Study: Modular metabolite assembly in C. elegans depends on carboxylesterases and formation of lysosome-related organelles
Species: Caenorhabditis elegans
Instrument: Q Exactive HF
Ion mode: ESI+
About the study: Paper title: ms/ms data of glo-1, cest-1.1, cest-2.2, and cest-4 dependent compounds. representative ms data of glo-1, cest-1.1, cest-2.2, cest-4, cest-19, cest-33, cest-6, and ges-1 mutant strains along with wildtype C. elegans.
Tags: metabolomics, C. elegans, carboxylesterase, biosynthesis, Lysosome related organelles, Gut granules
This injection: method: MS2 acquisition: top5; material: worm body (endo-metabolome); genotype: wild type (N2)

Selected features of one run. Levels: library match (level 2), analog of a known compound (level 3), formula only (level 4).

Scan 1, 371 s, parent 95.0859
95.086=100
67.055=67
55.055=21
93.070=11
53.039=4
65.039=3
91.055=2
Ion formula C7H11+; adduct and structure open. Estimated probability 1.00.
Structure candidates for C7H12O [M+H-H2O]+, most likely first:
  2E,4Z-Heptadien-1-ol, CCC=CC=CCO: 0.13
  none of these: 0.87
Assigned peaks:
  53.039 = C4H5+
  55.055 = C4H7+
  65.039 = C5H5+
  67.055 = C5H7+
  95.086 = precursor

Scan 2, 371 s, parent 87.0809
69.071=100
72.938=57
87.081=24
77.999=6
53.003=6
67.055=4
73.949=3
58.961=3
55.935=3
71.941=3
Ion formula C5H11O+; adduct and structure open. Estimated probability 0.92.
Structure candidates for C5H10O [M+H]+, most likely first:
  Cyclopentanol, OC1CCCC1: 0.18
  2-methyl-3-buten-2-ol, C=CC(C)(C)O: 0.05
  2-Methyltetrahydrofuran, CC1CCCO1: 0.05
  3-Methyl-3-buten-2-ol, (R)-, C=C(C)C(C)O: 0.03
  none of these: 0.69
Assigned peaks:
  69.071 = C5H9+
  87.081 = precursor

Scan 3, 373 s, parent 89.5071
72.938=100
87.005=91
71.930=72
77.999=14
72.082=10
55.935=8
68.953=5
Unknown.

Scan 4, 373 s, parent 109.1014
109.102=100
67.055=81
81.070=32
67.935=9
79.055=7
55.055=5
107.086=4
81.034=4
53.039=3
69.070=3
Ion formula C8H13+; adduct and structure open. Estimated probability 1.00.
Assigned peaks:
  55.055 = C4H7+
  67.055 = C5H7+
  79.055 = C6H7+
  81.070 = C6H9+
  109.102 = precursor

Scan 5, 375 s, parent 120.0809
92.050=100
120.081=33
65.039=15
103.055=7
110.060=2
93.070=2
Ion formula C8H10N+; adduct and structure open. Estimated probability 1.00.
Assigned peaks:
  65.039 = C5H5+
  92.050 = C6H6N+
  103.055 = C8H7+
  120.081 = precursor

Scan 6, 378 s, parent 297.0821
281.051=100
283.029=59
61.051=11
C12H13F3N2O2, seen as [M+Na]+; assigned to Fluzinamide, CNC(=O)N1CC(Oc2cccc(C(F)(F)F)c2)C1. Estimated probability 0.90.
Structure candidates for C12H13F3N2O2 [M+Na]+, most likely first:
  Fluzinamide, CNC(=O)N1CC(Oc2cccc(C(F)(F)F)c2)C1: 0.90
  none of these: 0.10
Assigned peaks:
  281.051 = C11H9F3N2NaO2+

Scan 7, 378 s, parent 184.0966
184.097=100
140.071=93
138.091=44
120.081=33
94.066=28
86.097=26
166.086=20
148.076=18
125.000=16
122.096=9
Ion C9H14NO3+, likely [M+H]+ of C9H13NO3; structure open. Estimated probability 0.75.
Structure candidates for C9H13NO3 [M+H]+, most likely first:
  CC(O)C(NC1=CC=CC1)C(=O)O (in silico): 0.11
  none of these: 0.89
Assigned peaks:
  86.097 = C5H12N+
  94.066 = C6H8N+
  120.081 = C8H10N+
  122.096 = C8H12N+
  138.091 = C8H12NO+
  140.071 = C7H10NO2+
  148.076 = C9H10NO+
  166.086 = C9H12NO2+
  184.097 = precursor

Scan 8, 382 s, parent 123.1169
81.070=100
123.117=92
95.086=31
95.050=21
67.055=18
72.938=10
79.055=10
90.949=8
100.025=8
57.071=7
Ion formula C9H15+; adduct and structure open. Estimated probability 1.00.
Assigned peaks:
  57.071 = C4H9+
  67.055 = C5H7+
  79.055 = C6H7+
  81.070 = C6H9+
  95.086 = C7H11+
  123.117 = precursor

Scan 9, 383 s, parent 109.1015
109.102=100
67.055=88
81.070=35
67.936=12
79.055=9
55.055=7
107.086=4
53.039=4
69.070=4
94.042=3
Ion formula C8H13+; adduct and structure open. Estimated probability 1.00.
Assigned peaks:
  53.039 = C4H5+
  55.055 = C4H7+
  67.055 = C5H7+
  69.070 = C5H9+
  79.055 = C6H7+
  81.070 = C6H9+
  109.102 = precursor

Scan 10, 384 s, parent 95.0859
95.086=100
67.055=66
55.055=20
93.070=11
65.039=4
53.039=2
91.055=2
Ion formula C7H11+; adduct and structure open. Estimated probability 1.00.
Structure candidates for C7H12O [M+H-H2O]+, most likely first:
  2E,4Z-Heptadien-1-ol, CCC=CC=CCO: 0.13
  none of these: 0.87
Assigned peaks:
  55.055 = C4H7+
  65.039 = C5H5+
  67.055 = C5H7+
  95.086 = precursor

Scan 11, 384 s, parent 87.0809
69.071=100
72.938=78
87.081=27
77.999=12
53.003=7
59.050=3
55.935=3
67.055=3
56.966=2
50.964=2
Ion formula C5H11O+; adduct and structure open. Estimated probability 0.92.
Structure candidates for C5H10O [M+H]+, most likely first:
  Cyclopentanol, OC1CCCC1: 0.18
  2-methyl-3-buten-2-ol, C=CC(C)(C)O: 0.05
  2-Methyltetrahydrofuran, CC1CCCO1: 0.05
  3-Methyl-3-buten-2-ol, (R)-, C=C(C)C(C)O: 0.03
  none of these: 0.69
Assigned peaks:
  69.071 = C5H9+
  87.081 = precursor

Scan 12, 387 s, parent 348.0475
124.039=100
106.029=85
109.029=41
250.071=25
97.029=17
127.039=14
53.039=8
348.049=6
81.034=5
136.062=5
Ion formula C12H15NO9P+; adduct and structure open. Estimated probability 0.96.
Assigned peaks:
  53.039 = C4H5+
  81.034 = C5H5O+
  97.029 = C5H5O2+
  106.029 = C6H4NO+
  109.029 = C6H5O2+
  124.039 = C6H6NO2+
  127.039 = C6H7O3+
  136.062 = C4H10NO4+
  348.049 = precursor

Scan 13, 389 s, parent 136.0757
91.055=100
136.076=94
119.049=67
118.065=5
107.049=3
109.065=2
Ion formula C8H10NO+; adduct and structure open. Estimated probability 1.00.
Assigned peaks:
  91.055 = C7H7+
  118.065 = C8H8N+
  119.049 = C8H7O+
  136.076 = precursor

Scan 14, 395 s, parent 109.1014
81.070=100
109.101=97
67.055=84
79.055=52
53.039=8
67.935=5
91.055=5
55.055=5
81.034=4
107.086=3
Ion formula C8H13+; adduct and structure open. May be an in-source fragment. Estimated probability 1.00.
Assigned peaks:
  53.039 = C4H5+
  55.055 = C4H7+
  67.055 = C5H7+
  79.055 = C6H7+
  81.070 = C6H9+
  109.101 = precursor

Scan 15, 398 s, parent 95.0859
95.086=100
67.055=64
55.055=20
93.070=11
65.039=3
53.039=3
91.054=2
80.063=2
Ion formula C7H11+; adduct and structure open. Estimated probability 1.00.
Structure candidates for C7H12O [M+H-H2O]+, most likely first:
  2E,4Z-Heptadien-1-ol, CCC=CC=CCO: 0.13
  none of these: 0.87
Assigned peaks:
  55.055 = C4H7+
  65.039 = C5H5+
  67.055 = C5H7+
  95.086 = precursor

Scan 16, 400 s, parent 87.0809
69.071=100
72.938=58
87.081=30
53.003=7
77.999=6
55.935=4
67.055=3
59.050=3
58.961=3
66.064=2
Ion formula C5H11O+; adduct and structure open. Estimated probability 0.92.
Structure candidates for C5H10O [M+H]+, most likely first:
  Cyclopentanol, OC1CCCC1: 0.18
  2-methyl-3-buten-2-ol, C=CC(C)(C)O: 0.05
  2-Methyltetrahydrofuran, CC1CCCO1: 0.05
  3-Methyl-3-buten-2-ol, (R)-, C=C(C)C(C)O: 0.03
  none of these: 0.69
Assigned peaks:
  69.071 = C5H9+
  87.081 = precursor

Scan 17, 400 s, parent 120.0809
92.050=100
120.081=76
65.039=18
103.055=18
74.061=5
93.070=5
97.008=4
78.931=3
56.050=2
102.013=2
Ion formula C8H10N+; adduct and structure open. Estimated probability 1.00.
Assigned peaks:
  65.039 = C5H5+
  92.050 = C6H6N+
  93.070 = C7H9+
  103.055 = C8H7+
  120.081 = precursor

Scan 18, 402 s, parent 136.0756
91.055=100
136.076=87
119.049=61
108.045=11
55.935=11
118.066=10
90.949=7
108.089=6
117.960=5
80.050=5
Ion formula C8H10NO+; adduct and structure open. Estimated probability 1.00.
Assigned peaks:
  80.050 = C5H6N+
  91.055 = C7H7+
  108.045 = C6H6NO+
  118.066 = C8H8N+
  119.049 = C8H7O+
  136.076 = precursor

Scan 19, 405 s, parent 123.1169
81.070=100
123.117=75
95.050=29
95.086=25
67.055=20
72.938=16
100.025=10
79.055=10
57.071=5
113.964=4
Ion formula C9H15+; adduct and structure open. Estimated probability 1.00.
Assigned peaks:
  57.071 = C4H9+
  67.055 = C5H7+
  79.055 = C6H7+
  81.070 = C6H9+
  95.086 = C7H11+
  123.117 = precursor

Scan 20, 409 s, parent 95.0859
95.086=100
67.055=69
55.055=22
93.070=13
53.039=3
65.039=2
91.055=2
Ion formula C7H11+; adduct and structure open. Estimated probability 1.00.
Structure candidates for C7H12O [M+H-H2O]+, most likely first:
  2E,4Z-Heptadien-1-ol, CCC=CC=CCO: 0.13
  none of these: 0.87
Assigned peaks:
  53.039 = C4H5+
  55.055 = C4H7+
  67.055 = C5H7+
  95.086 = precursor

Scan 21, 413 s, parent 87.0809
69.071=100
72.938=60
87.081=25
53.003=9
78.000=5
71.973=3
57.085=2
Ion formula C5H11O+; adduct and structure open. Estimated probability 0.92.
Structure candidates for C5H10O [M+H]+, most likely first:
  Cyclopentanol, OC1CCCC1: 0.18
  2-methyl-3-buten-2-ol, C=CC(C)(C)O: 0.05
  2-Methyltetrahydrofuran, CC1CCCO1: 0.05
  3-Methyl-3-buten-2-ol, (R)-, C=C(C)C(C)O: 0.03
  none of these: 0.69
Assigned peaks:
  69.071 = C5H9+
  87.081 = precursor

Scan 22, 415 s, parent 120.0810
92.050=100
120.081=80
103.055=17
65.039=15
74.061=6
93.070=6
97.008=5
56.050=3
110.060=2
Ion formula C8H10N+; adduct and structure open. Estimated probability 1.00.
Assigned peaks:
  65.039 = C5H5+
  92.050 = C6H6N+
  93.070 = C7H9+
  103.055 = C8H7+
  120.081 = precursor

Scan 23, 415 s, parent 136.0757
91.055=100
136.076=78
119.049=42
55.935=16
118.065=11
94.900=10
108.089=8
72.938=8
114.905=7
Ion formula C8H10NO+; adduct and structure open. Likely class: Benzene and substituted derivatives. Estimated probability 1.00.
Assigned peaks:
  91.055 = C7H7+
  118.065 = C8H8N+
  119.049 = C8H7O+
  136.076 = precursor

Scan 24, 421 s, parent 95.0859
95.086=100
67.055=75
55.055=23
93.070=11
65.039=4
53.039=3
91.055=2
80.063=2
Ion formula C7H11+; adduct and structure open. Estimated probability 1.00.
Structure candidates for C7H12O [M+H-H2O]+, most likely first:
  2E,4Z-Heptadien-1-ol, CCC=CC=CCO: 0.13
  none of these: 0.87
Assigned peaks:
  53.039 = C4H5+
  55.055 = C4H7+
  65.039 = C5H5+
  67.055 = C5H7+
  95.086 = precursor

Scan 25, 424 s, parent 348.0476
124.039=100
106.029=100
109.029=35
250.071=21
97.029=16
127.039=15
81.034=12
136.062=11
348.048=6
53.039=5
Ion formula C12H15NO9P+; adduct and structure open. Estimated probability 0.96.
Assigned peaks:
  53.039 = C4H5+
  81.034 = C5H5O+
  97.029 = C5H5O2+
  106.029 = C6H4NO+
  109.029 = C6H5O2+
  124.039 = C6H6NO2+
  127.039 = C6H7O3+
  348.048 = precursor

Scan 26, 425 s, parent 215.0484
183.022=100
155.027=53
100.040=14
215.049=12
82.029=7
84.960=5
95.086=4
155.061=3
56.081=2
Ion C8H11N2O3S+, likely [M+H]+ of C8H10N2O3S; structure open. Estimated probability 1.00.
Structure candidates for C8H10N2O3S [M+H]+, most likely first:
  methyl 2-(2-methylsulfanyl-6-oxo-1H-pyrimidin-5-yl)acetate, COC(=O)Cc1cnc(SC)[nH]c1=O: 0.10
  methyl 2-(4-methoxypyrimidin-2-yl)sulfanylacetate, COC(=O)CSc1nccc(OC)n1: 0.03
  none of these: 0.87
Assigned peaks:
  82.029 = C4H4NO+
  100.040 = C4H6NO2+
  155.027 = C6H7N2OS+
  183.022 = C7H7N2O2S+
  215.049 = precursor

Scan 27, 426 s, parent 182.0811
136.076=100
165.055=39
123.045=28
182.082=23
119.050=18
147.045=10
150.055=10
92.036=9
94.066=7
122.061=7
Tyrosine, C9H11NO3, [M+H]+, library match (level 2). SMILES NC(Cc1ccc(O)cc1)C(=O)O. (Carboxylic acids and derivatives).
Assigned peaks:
  119.050 = C8H7O+
  123.045 = C7H7O2+
  136.076 = C8H10NO+
  147.045 = C9H7O2+
  165.055 = C9H9O3+
  182.082 = precursor

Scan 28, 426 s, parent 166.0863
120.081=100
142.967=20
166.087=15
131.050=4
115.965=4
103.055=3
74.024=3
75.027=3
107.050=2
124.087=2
Ion formula C9H12NO2+; adduct and structure open. Estimated probability 1.00.
Assigned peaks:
  120.081 = C8H10N+
  131.050 = C9H7O+
  166.087 = precursor

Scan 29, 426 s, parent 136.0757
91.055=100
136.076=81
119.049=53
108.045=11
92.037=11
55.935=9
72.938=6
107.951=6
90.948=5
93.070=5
Ion formula C8H10NO+; adduct and structure open. May be an in-source fragment. Estimated probability 1.00.
Assigned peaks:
  91.055 = C7H7+
  93.070 = C7H9+
  108.045 = C6H6NO+
  119.049 = C8H7O+
  136.076 = precursor

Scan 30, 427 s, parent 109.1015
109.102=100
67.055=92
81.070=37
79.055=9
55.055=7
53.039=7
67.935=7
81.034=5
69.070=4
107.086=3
Ion formula C8H13+; adduct and structure open. Estimated probability 1.00.
Assigned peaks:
  53.039 = C4H5+
  55.055 = C4H7+
  67.055 = C5H7+
  69.070 = C5H9+
  79.055 = C6H7+
  81.070 = C6H9+
  109.102 = precursor

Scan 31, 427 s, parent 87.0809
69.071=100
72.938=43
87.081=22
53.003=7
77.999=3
Ion formula C5H11O+; adduct and structure open. Estimated probability 0.92.
Structure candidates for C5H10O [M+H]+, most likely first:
  Cyclopentanol, OC1CCCC1: 0.18
  2-methyl-3-buten-2-ol, C=CC(C)(C)O: 0.05
  2-Methyltetrahydrofuran, CC1CCCO1: 0.05
  3-Methyl-3-buten-2-ol, (R)-, C=C(C)C(C)O: 0.03
  none of these: 0.69
Assigned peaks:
  69.071 = C5H9+
  87.081 = precursor

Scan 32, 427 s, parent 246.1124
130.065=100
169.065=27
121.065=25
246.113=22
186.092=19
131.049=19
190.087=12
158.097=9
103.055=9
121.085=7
Ion formula C14H16NO3+; adduct and structure open. Estimated probability 1.00.
Assigned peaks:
  103.055 = C8H7+
  121.065 = C8H9O+
  130.065 = C9H8N+
  131.049 = C9H7O+
  158.097 = C11H12N+
  169.065 = C12H9O+
  186.092 = C12H12NO+
  190.087 = C11H12NO2+
  246.113 = precursor

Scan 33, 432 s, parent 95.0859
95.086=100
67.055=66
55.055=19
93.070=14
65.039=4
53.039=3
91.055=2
Ion formula C7H11+; adduct and structure open. Estimated probability 1.00.
Structure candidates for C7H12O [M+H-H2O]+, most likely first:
  2E,4Z-Heptadien-1-ol, CCC=CC=CCO: 0.13
  none of these: 0.87
Assigned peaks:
  53.039 = C4H5+
  55.055 = C4H7+
  65.039 = C5H5+
  67.055 = C5H7+
  95.086 = precursor

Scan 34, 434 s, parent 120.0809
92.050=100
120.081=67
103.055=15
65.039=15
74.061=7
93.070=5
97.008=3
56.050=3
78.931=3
Ion formula C8H10N+; adduct and structure open. May be an in-source fragment. Estimated probability 1.00.
Assigned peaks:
  65.039 = C5H5+
  92.050 = C6H6N+
  93.070 = C7H9+
  103.055 = C8H7+
  120.081 = precursor

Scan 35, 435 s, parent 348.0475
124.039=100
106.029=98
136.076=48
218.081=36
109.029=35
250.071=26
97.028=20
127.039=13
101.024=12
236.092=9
Ion formula C12H15NO9P+; adduct and structure open. Estimated probability 0.96.
Assigned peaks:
  97.028 = C5H5O2+
  101.024 = C4H5O3+
  106.029 = C6H4NO+
  109.029 = C6H5O2+
  124.039 = C6H6NO2+
  127.039 = C6H7O3+
  136.076 = C8H10NO+
  250.071 = C12H12NO5+

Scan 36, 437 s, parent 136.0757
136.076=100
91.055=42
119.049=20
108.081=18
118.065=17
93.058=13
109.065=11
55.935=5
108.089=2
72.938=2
Ion formula C8H10NO+; adduct and structure open. May be an in-source fragment. Estimated probability 1.00.
Assigned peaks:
  91.055 = C7H7+
  108.081 = C7H10N+
  109.065 = C7H9O+
  118.065 = C8H8N+
  119.049 = C8H7O+
  136.076 = precursor

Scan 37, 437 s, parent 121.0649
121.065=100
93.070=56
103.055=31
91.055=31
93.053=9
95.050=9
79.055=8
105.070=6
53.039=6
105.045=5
Ion formula C8H9O+; adduct and structure open. Estimated probability 1.00.
Assigned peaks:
  53.039 = C4H5+
  79.055 = C6H7+
  91.055 = C7H7+
  93.070 = C7H9+
  95.050 = C6H7O+
  103.055 = C8H7+
  121.065 = precursor

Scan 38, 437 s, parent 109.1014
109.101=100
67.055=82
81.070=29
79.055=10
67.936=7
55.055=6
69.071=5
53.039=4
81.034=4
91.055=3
Ion formula C8H13+; adduct and structure open. Estimated probability 1.00.
Assigned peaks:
  53.039 = C4H5+
  55.055 = C4H7+
  67.055 = C5H7+
  69.071 = C5H9+
  79.055 = C6H7+
  81.070 = C6H9+
  109.101 = precursor
